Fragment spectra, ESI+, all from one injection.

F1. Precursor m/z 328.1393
81.0342 52 C5H5O+
85.0292 35
98.9847 351
103.0548 70 C8H7+
109.0288 83 C6H5O2+
120.0811 999 C8H10N+
127.0393 37
166.0865 61 C9H12NO2+
202.1076 48 C9H16NO4+
310.1282 39
328.1389 39 C15H22NO7+ precursor
-> C15H22NO7+; most likely C15H21NO7 as [M+H]+. No structure assigned. (p = 0.99). CE 27.5.
Chance of each structure for C15H21NO7 [M+H]+: NC(Cc1ccccc1)C(=O)OCC(O)C(O)C(O)C(O)C=O 0.30 | NC(Cc1ccccc1)C(=O)OCC1OC(O)C(O)C(O)C1O 0.13 | NC(Cc1ccccc1)C(=O)OC1C(O)OC(CO)C(O)C1O 0.03 | NC(Cc1ccccc1)C(=O)OC(C(O)C=O)C(O)C(O)CO 0.03 | something else 0.51

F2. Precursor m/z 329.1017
67.0551 109 C5H7+
81.0706 31
95.0498 53 C6H7O+
98.9847 373
119.0495 36
121.0287 39
135.0442 113 C8H7O2+
163.0392 62 C9H7O3+
181.0497 82 C9H9O4+
267.0648 77 C16H11O4+
268.0726 81
281.0809 373 C17H13O4+
296.0677 103 C17H12O5+•
311.0913 999 C18H15O5+
-> C18H17O6+; most likely C18H16O6 as [M+H]+. No structure assigned. (p = 0.91). CE 27.5.

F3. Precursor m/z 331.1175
79.0549 46 C6H7+
91.0546 51
98.9847 200
107.0496 596 C7H7O+
119.0493 38 C8H7O+
121.0287 43
135.0806 68 C9H11O+
137.0598 42
163.0754 189 C10H11O2+
167.0341 58 C8H7O4+
191.0703 852 C11H11O3+
195.0654 999 C10H11O4+
197.0967 56 C14H13O+
209.0813 39 C11H13O4+
211.0752 43 C14H11O2+
214.0994 40
225.0907 74 C15H13O2+
237.0745 49
241.0859 136
253.0864 74 C16H13O3+
254.0937 104
255.0653 113
257.1174 714 C16H17O3+
269.0799 43
270.0888 144 C16H14O4+•
285.1122 699 C17H17O4+
313.1071 190 C18H17O5+
331.1173 270 C18H19O6+ precursor
-> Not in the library, but it fragments like 3,5-dihydroxy-2-(4-hydroxyphenyl)-7-methoxy-2,3-dihydrochromen-4-one (COc1cc(O)c2c(c1)OC(c1ccc(O)cc1)C(O)C2=O) offset by +28.0313 = +C2H4. So [M+H]+ of C18H18O6. Treat the relationship as a lead only. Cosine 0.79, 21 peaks. CE 27.5.

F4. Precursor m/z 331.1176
79.0549 55 C6H7+
91.0548 54
98.9847 650
105.0705 56
107.0496 557 C7H7O+
121.0288 54
135.0805 53 C9H11O+
163.0755 206 C10H11O2+
167.0340 62 C8H7O4+
176.9890 51
191.0704 938 C11H11O3+
195.0654 999 C10H11O4+
197.0963 62 C14H13O+
209.0803 49 C11H13O4+
211.0756 41 C14H11O2+
225.0909 89 C15H13O2+
237.0749 55
241.0864 130
242.0936 43
253.0860 81 C16H13O3+
254.0936 136
255.0660 88
257.1173 713 C16H17O3+
269.0809 43 C16H13O4+
270.0887 158 C16H14O4+•
285.1123 700 C17H17O4+
313.1076 193 C18H17O5+
331.1175 181 C18H19O6+ precursor
-> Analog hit: 3,5-dihydroxy-2-(4-hydroxyphenyl)-7-methoxy-2,3-dihydrochromen-4-one | COc1cc(O)c2c(c1)OC(c1ccc(O)cc1)C(O)C2=O | [M+H]+ | delta +28.0313 | +C2H4. Ion C18H19O6+, neutral C18H18O6. Treat the relationship as a lead only. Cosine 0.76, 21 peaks. CE 27.5.

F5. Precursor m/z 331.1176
81.0705 63 C6H9+
91.0548 113 C7H7+
98.9846 684
107.0496 555 C7H7O+
119.0491 70 C8H7O+
137.0599 128 C8H9O2+
151.0756 92 C9H11O2+
163.0752 235 C10H11O2+
165.0702 75 C13H9+
167.0344 75 C8H7O4+
181.0652 79 C13H9O+
182.0725 82
191.0704 844 C11H11O3+
195.0653 999 C10H11O4+
197.0964 67 C14H13O+
211.0753 83 C14H11O2+
225.0912 118 C15H13O2+
227.0698 65 C14H11O3+
241.0855 165 C15H13O3+
253.0858 101 C16H13O3+
254.0944 116 C16H14O3+•
255.0650 106 C15H11O4+
257.1172 784 C16H17O3+
269.0804 73 C16H13O4+
270.0886 155 C16H14O4+•
285.1121 728 C17H17O4+
313.1075 199 C18H17O5+
331.1180 690 C18H19O6+ precursor
-> C18H19O6+; most likely C18H18O6 as [M+H]+. No structure assigned. (p = 0.70). CE 27.5.

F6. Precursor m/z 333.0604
65.0394 58 C5H5+
68.9979 45 C3HO2+
81.0341 34
98.9848 40
109.0288 52 C6H5O2+
111.0445 51 C6H7O2+
121.0287 211 C7H5O2+
153.0186 36
165.0184 249 C8H5O4+
167.0340 999 C8H7O4+
170.0210 32
179.0341 36
193.0133 923 C9H5O5+
245.0444 63 C13H9O5+
287.0553 42 C15H11O6+
305.0291 60 C14H9O8+
333.0599 262 C16H13O8+ precursor
-> Composition C16H13O8+; not identified further. (p = 1.00). CE 27.5.

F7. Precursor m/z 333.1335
91.0548 214 C7H7+
98.9847 167
105.0703 149 C8H9+
107.0497 120 C7H7O+
121.0286 201 C7H5O2+
121.0652 280 C8H9O+
137.0597 218 C8H9O2+
153.0546 194 C8H9O3+
153.0695 123 C12H9+
165.0187 228 C8H5O4+
165.0700 116 C13H9+
167.0341 999 C8H7O4+
167.0706 367 C9H11O3+
181.0648 289 C13H9O+
181.0858 413 C10H13O3+
193.0134 916 C9H5O5+
193.0861 167 C11H13O3+
197.0590 115
198.0678 196 C13H10O2+•
213.0907 229 C14H13O2+
241.0853 190
269.0806 117 C16H13O4+
273.1122 261 C16H17O4+
301.1070 634 C17H17O5+
302.1161 117 C17H18O5+•
305.0293 127
318.1096 131 C17H18O6+•
333.1326 353 C18H21O6+ precursor
-> C18H21O6+; most likely C18H20O6 as [M+H]+. No structure assigned. (p = 0.87). CE 27.5.
Chance of each structure for C18H20O6 [M+H]+: Combretastatin A-1, COc1ccc(C=Cc2cc(OC)c(OC)c(OC)c2)c(O)c1O 0.32 | something else 0.68

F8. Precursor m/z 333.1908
57.0344 106 C3H5O+
57.0708 153 C4H9+
59.0501 142 C3H7O+
69.0343 385 C4H5O+
69.0707 139 C5H9+
81.0342 143 C5H5O+
85.0291 928 C4H5O2+
85.0656 141 C5H9O+
93.0706 111 C7H9+
95.0861 582 C7H11+
97.0290 250 C5H5O2+
98.9846 131
99.0810 198 C6H11O+
107.0860 121 C8H11+
109.0286 102 C6H5O2+
109.1015 244 C8H13+
111.0807 134 C7H11O+
113.0965 594 C7H13O+
127.0393 173 C6H7O3+
127.1120 481 C8H15O+
135.1169 212 C10H15+
145.0496 226 C6H9O4+
153.0180 105 C7H5O4+
153.1275 999 C10H17O+
169.0132 199 C7H5O5+
171.1383 517 C10H19O2+
301.1188 385
318.0376 187
-> Composition C16H29O7+; not identified further. (p = 1.00). CE 27.5.

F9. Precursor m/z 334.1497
61.0291 36
69.0345 59 C4H5O+
81.0341 36
85.0291 258 C4H5O2+
91.0548 131 C7H7+
97.0290 59 C5H5O2+
119.0496 79 C8H7O+
127.0390 48 C6H7O3+
137.0599 999 C8H9O2+
145.0498 59 C6H9O4+
155.0705 60 C8H11O3+
180.0870 39
-> C14H24NO8+; most likely C14H20O8 as [M+NH4]+. No structure assigned. (p = 0.99). CE 27.5.
Chance of each structure for C14H20O8 [M+NH4]+: 2-Hydroxy-4-(2-hydroxyethyl)phenyl-beta-D-glucopyranoside, OCCc1ccc(OC2OC(CO)C(O)C(O)C2O)c(O)c1 0.20 | Cimidahurinine, OCCc1ccc(O)c(OC2OC(CO)C(O)C(O)C2O)c1 0.09 | something else 0.71

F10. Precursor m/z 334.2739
57.0708 89 C4H9+
67.0550 138 C5H7+
69.0707 80 C5H9+
71.0863 144 C5H11+
72.0452 769 C3H6NO+
79.0549 96 C6H7+
81.0706 190 C6H9+
91.0548 83 C7H7+
93.0705 156 C7H9+
95.0497 168 C6H7O+
95.0860 210 C7H11+
105.0705 97 C8H9+
107.0859 154 C8H11+
109.0654 209 C7H9O+
114.0917 229 C6H12NO+
119.0859 91 C9H11+
128.1069 65 C7H14NO+
133.1015 97 C10H13+
155.0705 96
165.1277 999 C11H17O+
173.1329 68 C13H17+
182.1543 182 C11H20NO+
191.1424 90 C13H19O+
212.1650 96 C12H22NO2+
220.1697 109 C14H22NO+
236.2010 415 C15H26NO+
289.2163 127 C19H29O2+
334.2747 568 C21H36NO2+ precursor
-> Composition C21H36NO2+; not identified further. (p = 0.97). CE 27.5.

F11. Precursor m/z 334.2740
67.0552 95 C5H7+
69.0707 73 C5H9+
71.0863 112 C5H11+
72.0452 752 C3H6NO+
79.0552 68 C6H7+
81.0706 154 C6H9+
93.0705 135 C7H9+
95.0498 137 C6H7O+
95.0862 167 C7H11+
99.0810 63 C6H11O+
105.0705 81 C8H9+
107.0859 126 C8H11+
109.0653 206 C7H9O+
109.1012 59 C8H13+
114.0917 163 C6H12NO+
119.0858 68 C9H11+
128.1073 91 C7H14NO+
133.1011 95 C10H13+
165.1277 999 C11H17O+
182.1541 149 C11H20NO+
191.1425 85 C13H19O+
212.1643 108 C12H22NO2+
220.1699 133 C14H22NO+
236.2010 369 C15H26NO+
271.2055 62 C19H27O+
289.2169 106 C19H29O2+
316.2642 79 C21H34NO+
334.2742 491 C21H36NO2+ precursor
-> Composition C21H36NO2+; not identified further. (p = 0.97). CE 27.5.

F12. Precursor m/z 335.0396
55.0187 14 C3H3O+
68.9979 36 C3HO2+
85.0290 14
109.0289 20 C6H5O2+
125.0234 18 C6H5O3+
137.0235 27 C7H5O3+
139.0027 18
139.0389 32 C7H7O3+
153.0182 105 C7H5O4+
163.0390 22 C9H7O3+
165.0184 21 C8H5O4+
169.0132 216 C7H5O5+
181.0132 46 C8H5O5+
185.0082 22 C7H5O6+
187.0388 19 C11H7O3+
191.0336 19 C10H7O4+
205.0493 17 C11H9O4+
215.0338 34 C12H7O4+
219.0287 18 C11H7O5+
233.0445 45 C12H9O5+
243.0292 15 C13H7O5+
261.0394 68 C13H9O6+
271.0241 16
279.0501 13 C13H11O7+
289.0340 71 C14H9O7+
306.0363 16
317.0292 46 C15H9O8+
335.0395 999 C15H11O9+ precursor
-> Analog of Gossypetin (O=c1c(O)c(-c2ccc(O)c(O)c2)oc2c(O)c(O)cc(O)c12); mass difference +15.9949, +O. Ion C15H11O9+, neutral C15H10O9. Reads as an extra oxygen (hydroxylated or oxidized form). CE 27.5.

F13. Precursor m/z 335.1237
67.0550 99 C5H7+
69.0707 999 C5H9+
81.0706 160 C6H9+
93.0705 62 C7H9+
95.0862 87 C7H11+
97.0653 193 C6H9O+
105.0703 63 C8H9+
107.0860 74 C8H11+
109.0285 75 C6H5O2+
109.1018 55 C8H13+
122.0602 76 C7H8NO+
138.0549 73 C7H8NO2+
140.0706 68 C7H10NO2+
150.0551 782 C8H8NO2+
166.0502 321 C8H8NO3+
174.1282 58 C12H16N+
176.0341 79 C9H6NO3+
190.1230 58 C12H16NO+
200.1073 78 C13H14NO+
202.1228 78 C13H16NO+
218.1175 283 C13H16NO2+
228.1020 169 C14H14NO2+
246.1124 270 C14H16NO3+
287.1022 94 C15H15N2O4+
289.1174 100
299.1017 76
317.1132 333 C16H17N2O5+
335.1225 225 C16H19N2O6+ precursor
-> Composition C16H19N2O6+; not identified further. (p = 0.95). CE 27.5.

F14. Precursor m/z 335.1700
53.0393 56 C4H5+
55.0186 51 C3H3O+
55.0552 367 C4H7+
59.0500 56 C3H7O+
69.0343 214 C4H5O+
71.0499 51 C4H7O+
73.0656 999 C4H9O+
81.0342 164 C5H5O+
83.0498 126 C5H7O+
85.0291 361 C4H5O2+
97.0290 257 C5H5O2+
99.0444 106 C5H7O2+
101.0602 443 C5H9O2+
109.0290 145 C6H5O2+
127.0393 242 C6H7O3+
137.0232 146 C7H5O3+
145.0496 54 C6H9O4+
151.0392 61 C8H7O3+
153.0183 88 C7H5O4+
163.0390 72 C9H7O3+
169.0134 170 C7H5O5+
181.0128 76 C8H5O5+
199.0970 58 C10H15O4+
259.1178 67 C12H19O6+
261.0391 98
289.0353 144
317.0297 371
317.1121 88
-> Composition C15H27O8+; not identified further. (p = 0.94). CE 27.5.

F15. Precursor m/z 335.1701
53.0393 37
55.0551 185 C4H7+
57.0343 32
69.0342 123 C4H5O+
73.0656 999 C4H9O+
81.0341 95 C5H5O+
83.0497 57 C5H7O+
85.0291 196 C4H5O2+
91.0548 36
97.0290 164 C5H5O2+
99.0447 44 C5H7O2+
101.0602 223 C5H9O2+
109.0289 166 C6H5O2+
121.0284 35
127.0391 144 C6H7O3+
137.0234 43 C7H5O3+
153.0181 42 C7H5O4+
157.0864 35
205.0497 47
217.0498 66
233.0443 94
245.0448 90
261.0399 61
273.0392 99
289.0345 223
291.0498 221
317.0284 115
317.1120 70
-> Composition C15H27O8+; not identified further. (p = 0.94). CE 27.5.

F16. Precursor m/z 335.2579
55.0551 147 C4H7+
57.0708 182 C4H9+
67.0551 132 C5H7+
69.0706 101 C5H9+
71.0500 111 C4H7O+
79.0549 77 C6H7+
81.0706 379 C6H9+
83.0498 999 C5H7O+
85.0654 167 C5H9O+
93.0705 154 C7H9+
95.0861 314 C7H11+
105.0703 97 C8H9+
107.0860 190 C8H11+
109.1015 179 C8H13+
119.0856 106 C9H11+
121.1014 135 C9H13+
123.1171 184 C9H15+
133.1012 89 C10H13+
135.1172 113 C10H15+
147.1169 104 C11H15+
149.0965 81 C10H13O+
151.1119 84 C10H15O+
159.1169 84 C12H15+
229.1949 96 C17H25+
261.1853 128 C17H25O2+
273.2620 130
317.2477 148 C21H33O2+
335.2578 311 C21H35O3+ precursor
-> Composition C21H35O3+; not identified further. Class: Prenol lipids. (p = 0.99). CE 27.5.

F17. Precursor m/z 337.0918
103.0546 261 C8H7+
131.0493 927 C9H7O+
141.0701 186 C11H9+
145.0285 258 C9H5O2+
146.0364 180 C9H6O2+•
161.0599 308 C10H9O2+
169.0649 247 C12H9O+
176.0471 210 C10H8O3+•
177.0548 477 C10H9O3+
187.0392 497 C11H7O3+
189.0549 237 C11H9O3+
191.0705 837 C11H11O3+
197.0602 207 C13H9O2+
204.0421 471 C11H8O4+•
215.0703 221 C13H11O3+
217.0506 219 C12H9O4+
219.0654 686 C12H11O4+
243.0658 214 C14H11O4+
245.0445 398 C13H9O5+
245.0811 196 C14H13O4+
247.0967 190 C14H15O4+
257.0811 260 C15H13O4+
260.0682 339 C14H12O5+•
262.0471 233 C13H10O6+•
263.0554 201 C13H11O6+
275.0914 894 C15H15O5+
277.0709 999 C14H13O6+
319.0812 255 C16H15O7+
-> Composition C16H17O8+; not identified further. (p = 0.99). CE 27.5.

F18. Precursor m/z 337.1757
89.0391 62 C7H5+
98.0606 45 C5H8NO+
117.0338 249 C8H5O+
126.0916 264 C7H12NO+
143.1180 127 C7H15N2O+
144.1020 35
145.0285 676 C9H5O2+
149.0598 76 C9H9O2+
161.1285 98 C7H17N2O2+
177.0547 999 C10H9O3+
234.1125 341 C13H16NO3+
337.1757 370 C17H25N2O5+ precursor
-> C17H25N2O5+; most likely C17H24N2O5 as [M+H]+. No structure assigned. (p = 0.98). CE 27.5.
Chance of each structure for C17H24N2O5 [M+H]+: COc1cc(C=CC(=O)NCCCNCCCC(=O)O)ccc1O (in silico) 0.21 | something else 0.79

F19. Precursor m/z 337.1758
89.0390 41 C7H5+
117.0339 179 C8H5O+
126.0916 135 C7H12NO+
143.1180 103 C7H15N2O+
145.0285 621 C9H5O2+
149.0600 67 C9H9O2+
161.1286 50 C7H17N2O2+
177.0548 999 C10H9O3+
234.1126 478 C13H16NO3+
337.1758 357 C17H25N2O5+ precursor
-> C17H25N2O5+; most likely C17H24N2O5 as [M+H]+. No structure assigned. (p = 0.98). CE 27.5.
Chance of each structure for C17H24N2O5 [M+H]+: COc1cc(C=CC(=O)NCCCNCCCC(=O)O)ccc1O (in silico) 0.21 | something else 0.79

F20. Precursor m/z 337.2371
55.0552 40 C4H7+
57.0708 46 C4H9+
67.0551 50 C5H7+
68.9979 18
69.0707 54 C5H9+
71.0864 20
81.0706 60 C6H9+
83.0862 28 C6H11+
95.0861 52 C7H11+
109.1016 23 C8H13+
111.0445 18
119.0494 29 C8H7O+
123.0443 93 C7H7O2+
127.0392 78 C6H7O3+
137.0598 120 C8H9O2+
139.0391 573 C7H7O3+
147.0442 18
151.0389 29 C8H7O3+
153.0178 25 C7H5O4+
153.0545 34 C8H9O3+
155.0340 387 C7H7O4+
165.0548 188 C9H9O3+
319.2267 22
337.2374 999 C20H33O4+ precursor
-> C20H33O4+; most likely C20H32O4 as [M+H]+. No structure assigned. (p = 0.96). CE 27.5.
Chance of each structure for C20H32O4 [M+H]+: 1-[2,4,6-trihydroxyphenyl]-1-tetradecanone, CCCCCCCCCCCCCC(=O)c1c(O)cc(O)cc1O 0.46 | 1-(2,3,4-trihydroxyphenyl)tetradecan-1-one, CCCCCCCCCCCCCC(=O)c1ccc(O)c(O)c1O 0.06 | something else 0.48

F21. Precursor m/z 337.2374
55.0551 36
57.0708 41 C4H9+
67.0551 75 C5H7+
69.0705 33
81.0706 117 C6H9+
83.0862 36
91.0548 35
95.0862 93 C7H11+
109.0654 72 C7H9O+
133.0651 40 C9H9O+
137.0598 188 C8H9O2+
151.0754 54 C9H11O2+
153.0549 35
155.0703 60 C8H11O3+
161.0595 65 C10H9O2+
165.0914 52 C10H13O2+
167.0705 999 C9H11O3+
183.0660 44 C9H11O4+
193.0863 211 C11H13O3+
337.2377 817 C20H33O4+ precursor
-> C20H33O4+; most likely C20H32O4 as [M+H]+. No structure assigned. (p = 0.96). CE 27.5.

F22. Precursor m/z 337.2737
55.0551 363 C4H7+
57.0708 547 C4H9+
67.0551 523 C5H7+
69.0707 436 C5H9+
79.0550 228 C6H7+
81.0706 999 C6H9+
83.0498 808 C5H7O+
83.0862 287 C6H11+
85.0654 422 C5H9O+
93.0705 345 C7H9+
95.0861 826 C7H11+
105.0704 223 C8H9+
107.0859 364 C8H11+
109.1015 444 C8H13+
119.0859 190 C9H11+
121.1015 244 C9H13+
123.0810 205 C8H11O+
123.1170 248 C9H15+
133.1013 176 C10H13+
135.1169 207 C10H15+
147.1170 164 C11H15+
161.1327 160 C12H17+
167.0341 417
217.1955 180 C16H25+
235.2056 320 C16H27O+
263.2008 666 C17H27O2+
319.2627 408
337.2738 574 C21H37O3+ precursor
-> Composition C21H37O3+; not identified further. (p = 0.95). CE 27.5.

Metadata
Species named by the depositors: Syzygium hancei
Mass spectrometer: Q Exactive
Title: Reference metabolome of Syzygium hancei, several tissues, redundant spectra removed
